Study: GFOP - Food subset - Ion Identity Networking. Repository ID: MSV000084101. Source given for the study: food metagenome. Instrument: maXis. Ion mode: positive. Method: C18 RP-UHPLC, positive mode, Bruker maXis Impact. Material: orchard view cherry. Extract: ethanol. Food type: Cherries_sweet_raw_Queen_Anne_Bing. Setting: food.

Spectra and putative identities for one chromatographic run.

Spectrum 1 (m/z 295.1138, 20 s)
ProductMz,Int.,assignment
259.0928,57,C10H15N2O6+
211.0712,100,C9H11N2O4+
200.0538,22,
197.0924,27,C9H13N2O3+
195.0762,21,C9H11N2O3+
194.0448,80,C9H8NO4+
178.0506,22,C9H8NO3+
166.0511,39,
165.0657,23,C8H9N2O2+
154.0505,85,C7H8NO3+
152.0341,44,C7H6NO3+
150.0558,46,C8H8NO2+
138.0550,21,C7H8NO2+
133.0611,25,C4H9N2O3+
130.0496,26,C5H8NO3+
122.0600,44,C7H8NO+
116.0715,24,C5H10NO2+
108.0460,25,
Result: Ion C10H19N2O8+, likely [M+H]+ of C10H18N2O8; structure open. Confidence 0.98.
Chance of each structure for C10H18N2O8 [M+H]+: NC(=O)CC(NC(C=O)C(O)C(O)C(O)CO)C(=O)O (in silico) 15%; Fructose-asparagine, NC(=O)CC(NCC(=O)C(O)C(O)C(O)CO)C(=O)O 12%; NC(=O)CC(NCC1(O)OCC(O)C(O)C1O)C(=O)O 5%; something else 68%

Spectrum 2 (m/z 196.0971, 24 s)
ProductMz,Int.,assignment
178.0862,4,C10H12NO2+
134.0964,6,C9H12N+
133.0850,9,
133.0676,4,
132.0806,100,C9H10N+
131.0722,4,
130.0648,6,C9H8N+
120.0806,8,C8H10N+
119.0729,4,
118.0626,4,
117.0574,37,C8H7N+•
115.0540,18,C9H7+
106.0734,3,
105.0698,46,C8H9+
103.0538,9,C8H7+
91.0545,4,C7H7+
Result: Composition C10H14NO3+; not identified further. Confidence 1.00.

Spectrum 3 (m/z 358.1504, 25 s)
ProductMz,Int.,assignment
196.0966,6,C10H14NO3+
179.0895,10,
178.0864,100,C10H12NO2+
160.0758,3,
150.0914,7,C9H12NO+
134.0961,10,C9H12N+
133.0839,6,
132.0807,63,C9H10N+
117.0676,4,
105.0698,5,C8H9+
Result: Ion C16H24NO8+, likely [M+H]+ of C16H23NO8; structure open. Likely class: Carboxylic acids and derivatives. Confidence 0.97.

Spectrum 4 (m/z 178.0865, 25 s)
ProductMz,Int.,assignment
134.0967,10,C9H12N+
133.0873,20,
132.0807,99,C9H10N+
131.0735,11,C9H9N+•
130.0650,15,C9H8N+
119.0722,6,
118.0639,14,
117.0577,91,C8H7N+•
116.0595,11,
115.0539,69,C9H7+
106.0731,8,
105.0698,100,C8H9+
105.0460,11,
104.0618,22,C8H8+•
103.0541,30,C8H7+
91.0541,32,C7H7+
79.0544,10,C6H7+
78.0464,7,
Result: Composition C10H12NO2+; not identified further. Confidence 1.00. Co-elutes with 3, which gives this ion as a fragment: possibly formed in the source.

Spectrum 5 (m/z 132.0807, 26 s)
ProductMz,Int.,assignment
132.0805,25,precursor
130.0648,38,
118.0602,10,
117.0574,100,C8H7N+•
116.0535,4,
115.0541,20,C9H7+
106.0704,4,
105.0700,31,C8H9+
105.0440,25,
104.0586,3,
103.0540,23,C8H7+
95.0498,6,
91.0516,10,
90.0472,7,
89.0395,10,C7H5+
79.0544,9,C6H7+
77.0395,5,C6H5+
Result: Composition C9H10N+; not identified further. Likely class: Indoles and derivatives. Confidence 1.00.

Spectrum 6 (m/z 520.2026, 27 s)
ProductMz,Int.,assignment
341.1435,10,
340.1389,54,C16H22NO7+
323.1310,7,
322.1284,41,C16H20NO6+
305.1205,5,
304.1189,19,
294.1330,7,C15H20NO5+
276.1226,8,C15H18NO4+
258.1123,6,C15H16NO3+
256.0972,7,C15H14NO3+
202.0868,5,C12H12NO2+
196.0972,19,C10H14NO3+
179.0896,16,
178.0864,100,C10H12NO2+
164.0717,5,C9H10NO2+
150.0919,7,C9H12NO+
132.0806,21,C9H10N+
116.0706,7,C5H10NO2+
Result: Ion C22H34NO13+, likely [M+H]+ of C22H33NO13; structure open. Confidence 0.97.

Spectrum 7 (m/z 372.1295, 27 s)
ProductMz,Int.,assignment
354.1187,30,C16H20NO8+
336.1080,42,C16H18NO7+
308.1130,46,C15H18NO6+
290.1023,26,C15H16NO5+
288.0871,48,C15H14NO5+
272.0924,13,C15H14NO4+
242.0817,27,C14H12NO3+
222.0757,19,C11H12NO4+
210.0761,33,C10H12NO4+
206.0814,12,C11H12NO3+
192.0658,100,C10H10NO3+
178.0864,22,C10H12NO2+
176.0710,39,C10H10NO2+
164.0706,96,C9H10NO2+
161.0683,12,
146.0597,31,C9H8NO+
135.0449,12,C8H7O2+
132.0810,15,C9H10N+
Result: Ion C16H22NO9+, likely [M+H]+ of C16H21NO9; structure open. Likely class: Carboxylic acids and derivatives. Confidence 0.98.

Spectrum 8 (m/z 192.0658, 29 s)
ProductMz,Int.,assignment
192.0650,9,precursor
147.0448,24,C9H7O2+
135.0439,11,C8H7O2+
132.0793,8,
131.0513,8,
119.0724,6,
119.0484,8,C8H7O+
118.0659,13,C8H8N+
118.0410,54,C8H6O+•
117.0566,13,C8H7N+•
105.0707,6,C8H9+
105.0444,17,
103.0538,61,C8H7+
95.0463,9,
91.0540,100,C7H7+
90.0465,86,C7H6+•
89.0389,28,C7H5+
77.0398,9,
Result: Composition C10H10NO3+; not identified further. Confidence 0.99. Co-elutes with 7, which gives this ion as a fragment: possibly formed in the source.

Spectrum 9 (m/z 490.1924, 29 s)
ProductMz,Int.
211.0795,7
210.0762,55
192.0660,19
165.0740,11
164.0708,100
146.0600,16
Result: No confident match or formula.

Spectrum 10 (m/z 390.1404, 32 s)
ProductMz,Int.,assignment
211.0794,3,
210.0761,42,C10H12NO4+
205.0695,3,
192.0663,14,C10H10NO3+
165.0737,9,
164.0708,100,C9H10NO2+
146.0598,21,C9H8NO+
Result: Composition C16H24NO10+; not identified further. Confidence 0.99.

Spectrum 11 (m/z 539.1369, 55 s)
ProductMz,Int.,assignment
539.1358,63,precursor
522.1348,11,C22H27NaO13+•
521.1322,14,
381.0518,8,
377.0838,10,C16H18NaO9+
366.0942,6,
365.0842,23,C15H18NaO9+
359.0762,5,
348.0844,8,
347.0765,63,C17H15O8+
237.0087,5,C3H9O12+
215.0537,17,C7H12NaO6+
197.0442,13,C9H9O5+
188.0672,5,
185.0285,5,C4H9O8+
164.0410,12,
163.0390,100,C9H7O3+
145.0299,7,
Result: Ion C22H28NaO14+, likely [M+Na]+ of C22H28O14; structure open. Confidence 0.98.
Chance of each structure for C22H28O14 [M+Na]+: O=C(C=Cc1ccc(OC2OC(CO)C(O)C(O)C2O)c(O)c1)OC1CC(O)(C(=O)O)CC(O)C1O 6%; 4-O-(4-O-glucopyranosylcaffeoyl)quinic acid, O=C(C=Cc1ccc(OC2OC(CO)C(O)C(O)C2O)c(O)c1)OC1C(O)CC(O)(C(=O)O)CC1O 6%; O=C(C=Cc1ccc(O)c(OC2OC(CO)C(O)C(O)C2O)c1)OC1C(O)CC(O)(C(=O)O)CC1O 4%; something else 84%

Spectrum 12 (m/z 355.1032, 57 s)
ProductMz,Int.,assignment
164.0425,8,
163.0392,100,C9H7O3+
145.0283,13,C9H5O2+
135.0439,16,C8H7O2+
117.0334,5,C8H5O+
Result: Neutral formula C16H18O9 ([M+H]+); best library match Chlorogenic Acid, SMILES O=C(C=Cc1ccc(O)c(O)c1)OC1CC(O)(C(=O)O)CC(O)C1O. Could also be Cryptochlorogenic acid (O=C(C=Cc1ccc(O)c(O)c1)OC1C(O)CC(O)(C(=O)O)CC1O). Compound class: Organic oxygen compounds / Organooxygen compounds.

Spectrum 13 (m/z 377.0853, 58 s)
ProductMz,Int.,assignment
377.0848,20,precursor
359.0784,6,
273.0287,7,
267.0403,4,
255.0179,5,
249.0326,6,
239.0438,4,
219.0192,4,
215.0528,20,C7H12NaO6+
203.0213,4,
197.0433,6,
189.0102,5,
185.0199,9,
164.0435,12,
163.0391,100,C9H7O3+
145.0287,18,C9H5O2+
135.0438,12,C8H7O2+
117.0326,6,C8H5O+
Result: Chlorogenic Acid, O=C(C=Cc1ccc(O)c(O)c1)OC1CC(O)(C(=O)O)CC(O)C1O or a close isomer (C16H18O9, [M+Na]+). Confidence 0.98.
Chance of each structure for C16H18O9 [M+Na]+: Chlorogenic Acid, O=C(C=Cc1ccc(O)c(O)c1)OC1CC(O)(C(=O)O)CC(O)C1O 28%; Cryptochlorogenic acid, O=C(C=Cc1ccc(O)c(O)c1)OC1C(O)CC(O)(C(=O)O)CC1O 13%; 1-Caffeoylquinic acid, O=C(C=Cc1ccc(O)c(O)c1)OC1(C(=O)O)CC(O)C(O)C(O)C1 5%; something else 54%

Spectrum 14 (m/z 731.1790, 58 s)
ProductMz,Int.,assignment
379.0910,4,
378.0876,22,
377.0852,100,
359.0764,4,
215.0538,9,
197.0426,3,
185.0219,6,C9H6NaO3+
164.0433,10,
163.0395,40,C9H7O3+
Result: Composition C32H36NaO18+; not identified further. Confidence 1.00.

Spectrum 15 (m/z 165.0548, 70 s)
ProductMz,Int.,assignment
148.0482,4,
147.0437,53,C9H7O2+
135.0480,3,
129.0424,4,
120.0531,6,
119.0492,83,C8H7O+
106.0429,3,
105.0429,5,
95.0504,4,
92.0572,9,
91.0545,100,C7H7+
89.0389,7,C7H5+
65.0387,3,
Result: Composition C9H9O3+; not identified further. Likely class: Cinnamic acids and derivatives. Confidence 1.00.

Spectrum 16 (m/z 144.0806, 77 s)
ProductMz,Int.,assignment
144.0800,100,precursor
142.0648,13,
129.0563,5,
128.0486,8,C9H6N+
127.0545,13,C10H7+
126.0477,4,
118.0675,5,
117.0585,37,
116.0605,16,
115.0546,64,C9H7+
105.0455,3,
103.0554,4,
91.0541,24,C7H7+
90.0466,3,
89.0380,3,C7H5+
Result: Composition C10H10N+; not identified further. Likely class: Indoles and derivatives. Confidence 1.00.

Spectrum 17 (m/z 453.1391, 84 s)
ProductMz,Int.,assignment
291.0859,15,C15H15O6+
283.0171,4,
273.0740,8,
207.0622,5,
189.0544,4,
181.0515,7,
165.0559,15,
163.0397,5,C9H7O3+
151.0387,5,C8H7O3+
147.0454,12,
140.0422,11,
139.0385,100,C7H7O3+
139.0110,4,
127.0374,4,
124.0465,3,
123.0437,36,C7H7O2+
85.0294,5,
Result: Ion C21H25O11+, likely [M+H]+ of C21H24O11; structure open. Likely class: Flavonoids. Confidence 0.98.
Chance of each structure for C21H24O11 [M+H]+: Catechin 7-O-glucopyranoside, OCC1OC(Oc2cc(O)c3c(c2)OC(c2ccc(O)c(O)c2)C(O)C3)C(O)C(O)C1O 50%; Catechin-5-O-glucoside, OCC1OC(Oc2cc(O)cc3c2CC(O)C(c2ccc(O)c(O)c2)O3)C(O)C(O)C1O 17%; Catechin 4'-O-glucopyranoside, OCC1OC(Oc2ccc(C3Oc4cc(O)cc(O)c4CC3O)cc2O)C(O)C(O)C1O 7%; Catechin 3'-glucoside, OCC1OC(Oc2cc(C3Oc4cc(O)cc(O)c4CC3O)ccc2O)C(O)C(O)C1O 5%; something else 21%

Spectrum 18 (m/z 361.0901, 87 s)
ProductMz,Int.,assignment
361.0892,10,precursor
343.0779,4,C16H16NaO7+
257.0299,4,
215.0509,19,
197.0443,4,C9H9O5+
169.0259,17,C9H6NaO2+
148.0474,14,
147.0443,100,C9H7O2+
120.0534,3,
119.0496,23,C8H7O+
Result: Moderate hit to 1,3,4-trihydroxy-5-[(E)-3-(4-hydroxyphenyl)prop-2-enoyl]oxycyclohexane-1-carboxylic acid, O=C(C=Cc1ccc(O)cc1)OC1CC(O)(C(=O)O)CC(O)C1O; C16H18O8 as [M+Na]+. The formula is firmer than the structure. Belongs to Organooxygen compounds.

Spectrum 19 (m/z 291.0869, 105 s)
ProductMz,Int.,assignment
207.0651,12,C11H11O4+
189.0547,4,C11H9O3+
179.0700,8,C10H11O3+
165.0553,9,C9H9O3+
161.0599,15,C10H9O2+
147.0440,27,C9H7O2+
143.0495,4,C10H7O+
140.0435,7,
139.0390,100,C7H7O3+
137.0227,4,C7H5O3+
124.0479,4,
123.0440,59,C7H7O2+
119.0486,6,C8H7O+
Result: epicatechin, C15H14O6, [M+H]+, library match (level 2). SMILES Oc1cc(O)c2c(c1)OC(c1ccc(O)c(O)c1)C(O)C2 Could also be 3`,4,4`,5,7-Pentahydroxyflavan (Oc1cc(O)c2c(c1)OC(c1ccc(O)c(O)c1)CC2O). Class: Phenylpropanoids and polyketides > Flavonoids.

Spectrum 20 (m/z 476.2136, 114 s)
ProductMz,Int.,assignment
437.1826,8,
279.1234,8,C15H19O5+
262.1159,22,
261.1115,78,C15H17O4+
243.0998,8,
233.1192,9,
218.1292,10,
217.1236,79,
215.1062,39,C14H15O2+
200.1153,17,
199.1124,100,C14H15O+
197.0935,11,
189.1293,11,
187.1113,11,C13H15O+
173.1022,8,
171.1164,15,C13H15+
123.0803,28,C8H11O+
111.0415,18,
Result: Ion C21H34NO11+, likely [M+NH4]+ of C21H30O11; structure open. Confidence 0.99.
Chance of each structure for C21H30O11 [M+NH4]+: CC(C=CC1(O)C2(C)CC(OC3OC(CO)C(O)C(O)C3O)CC1(C)C(=O)O2)=CC(=O)O 20%; CC1C(OC2OC(CO)C(O)C(O)C2O)CCC2(C)C(O)c3ccoc3C(O)(C(=O)O)C12 15%; CC(C=CC1(O)C2(C)CC(OCC3OC(O)C(O)C(O)C3O)CC1(C)C(=O)O2)=CC(=O)O 14%; something else 51%

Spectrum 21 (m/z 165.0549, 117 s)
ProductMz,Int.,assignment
148.0498,8,
147.0435,56,C9H7O2+
129.0467,4,
120.0520,7,
119.0494,100,C8H7O+
105.0442,6,
103.0550,3,
95.0487,9,C6H7O+
92.0572,5,
91.0546,76,C7H7+
Result: Composition C9H9O3+; not identified further. Confidence 1.00.

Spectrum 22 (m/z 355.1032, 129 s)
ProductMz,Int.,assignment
164.0425,8,
163.0391,100,C9H7O3+
145.0285,12,C9H5O2+
135.0441,14,C8H7O2+
117.0336,4,C8H5O+
Result: Neutral formula C16H18O9 ([M+H]+); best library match Chlorogenic Acid, SMILES O=C(C=Cc1ccc(O)c(O)c1)OC1CC(O)(C(=O)O)CC(O)C1O. Alternative with the same formula: Cryptochlorogenic acid (O=C(C=Cc1ccc(O)c(O)c1)OC1C(O)CC(O)(C(=O)O)CC1O). (Organic oxygen compounds > Organooxygen compounds)

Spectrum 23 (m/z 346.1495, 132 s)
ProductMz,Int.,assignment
247.0951,4,
203.0710,4,
150.0632,11,
149.0598,100,C9H9O2+
145.0473,3,
127.0390,5,C6H7O3+
121.0643,11,C8H9O+
85.0288,4,
Result: Ion C15H24NO8+, likely [M+NH4]+ of C15H20O8; structure open. Likely class: Organooxygen compounds. Confidence 0.98.

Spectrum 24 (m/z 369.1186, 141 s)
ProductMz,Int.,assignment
178.0592,11,
177.0551,100,C10H9O3+
163.0385,4,C9H7O3+
149.0587,8,
146.0323,6,
145.0285,57,C9H5O2+
117.0332,7,C8H5O+
Result: 3-O-Feruloylquinic acid, COc1cc(C=CC(=O)OC2CC(O)(C(=O)O)CC(O)C2O)ccc1O or a close isomer (C17H20O9, [M+H]+). Likely class: Organooxygen compounds. Confidence 0.97.
Chance of each structure for C17H20O9 [M+H]+: 3-O-Feruloylquinic acid, COc1cc(C=CC(=O)OC2CC(O)(C(=O)O)CC(O)C2O)ccc1O 41%; COc1ccc(C=CC(=O)OC2CC(O)(C(=O)O)CC(O)C2O)cc1O 8%; 4-Feruloylquinic acid, COc1cc(C=CC(=O)OC2C(O)CC(O)(C(=O)O)CC2O)ccc1O 4%; something else 47%

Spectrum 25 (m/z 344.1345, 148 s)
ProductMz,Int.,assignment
165.0544,16,C9H9O3+
164.0419,3,
163.0394,46,C9H7O3+
148.0471,8,
147.0441,100,C9H7O2+
119.0491,6,C8H7O+
Result: Coumaroyl Hexoside, O=C(C=Cc1ccc(O)cc1)OC1OC(CO)C(O)C(O)C1O or a close isomer (C15H18O8, [M+NH4]+). Likely class: Cinnamic acids and derivatives. Confidence 0.96.
Chance of each structure for C15H18O8 [M+NH4]+: Coumaroyl Hexoside, O=C(C=Cc1ccc(O)cc1)OC1OC(CO)C(O)C(O)C1O 28%; O=C(C=Cc1ccccc1O)OC1OC(CO)C(O)C(O)C1O 5%; O=C(C=Cc1ccc(O)cc1)OCC1OC(O)C(O)C(O)C1O 4%; O=C(O)C=Cc1ccc(OC2OC(CO)C(O)C(O)C2O)cc1 4%; something else 59%

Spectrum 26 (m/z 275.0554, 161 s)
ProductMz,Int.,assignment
275.0551,68,precursor
257.0443,37,C14H9O5+
247.0572,4,
246.0538,5,
235.0237,33,C11H7O6+
233.0466,6,
229.0500,10,C13H9O4+
219.0654,11,C12H11O4+
217.0138,6,
215.0334,7,C12H7O4+
207.0296,18,C10H7O5+
205.0495,19,C11H9O4+
190.0205,9,
189.0540,6,C11H9O3+
189.0184,100,
187.0400,17,
177.0567,11,
161.0233,14,C9H5O3+
Result: Composition C14H11O6+; not identified further. Confidence 1.00.

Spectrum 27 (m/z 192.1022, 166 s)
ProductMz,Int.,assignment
192.1028,100,precursor
181.0732,5,
174.0915,4,C11H12NO+
151.0950,4,
150.0914,49,C9H12NO+
149.0833,27,C9H11NO+•
148.0763,6,C9H10NO+
135.0401,3,
134.0593,30,C8H8NO+
132.0824,3,
108.0808,17,C7H10N+
107.0724,12,C7H9N+•
107.0511,3,
106.0637,3,
Result: Composition C11H14NO2+; not identified further. Likely class: Pyridines and derivatives. Confidence 1.00.

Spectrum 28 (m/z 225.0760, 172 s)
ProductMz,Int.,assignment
207.0678,21,
192.0416,54,C10H8O4+•
179.0699,21,C10H11O3+
177.0188,16,C9H5O4+
175.0392,47,C10H7O3+
164.0489,31,
163.0372,10,
157.0389,8,
149.0227,63,C8H5O3+
147.0440,100,C9H7O2+
146.0364,9,
136.0512,10,
135.0431,13,C8H7O2+
132.0205,22,
121.0284,15,C7H5O2+
119.0496,77,C8H7O+
118.0405,26,C8H6O+•
91.0534,37,C7H7+
Result: Formula C11H12O5, ion [M+H]+. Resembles Sinapic acid (COc1cc(C=CC(=O)O)cc(OC)c1O) but not peak for peak; possibly an isomer. (Phenylpropanoids and polyketides / Cinnamic acids and derivatives)

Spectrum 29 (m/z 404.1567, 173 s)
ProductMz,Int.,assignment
258.0862,6,
225.0756,18,C11H13O5+
208.0694,12,
207.0656,100,C11H11O4+
192.0445,6,
175.0394,31,C10H7O3+
147.0453,8,
145.0503,4,
119.0501,4,C8H7O+
85.0286,3,
Result: Ion C17H26NO10+, likely [M+NH4]+ of C17H22O10; structure open. Confidence 0.98.
Chance of each structure for C17H22O10 [M+NH4]+: Sinapic acid O-glucoside, COc1cc(C=CC(=O)O)cc(OC)c1OC1OC(CO)C(O)C(O)C1O 44%; Sinapoylhexoside, COc1cc(C=CC(=O)OC2OC(CO)C(O)C(O)C2O)cc(OC)c1O 40%; something else 16%
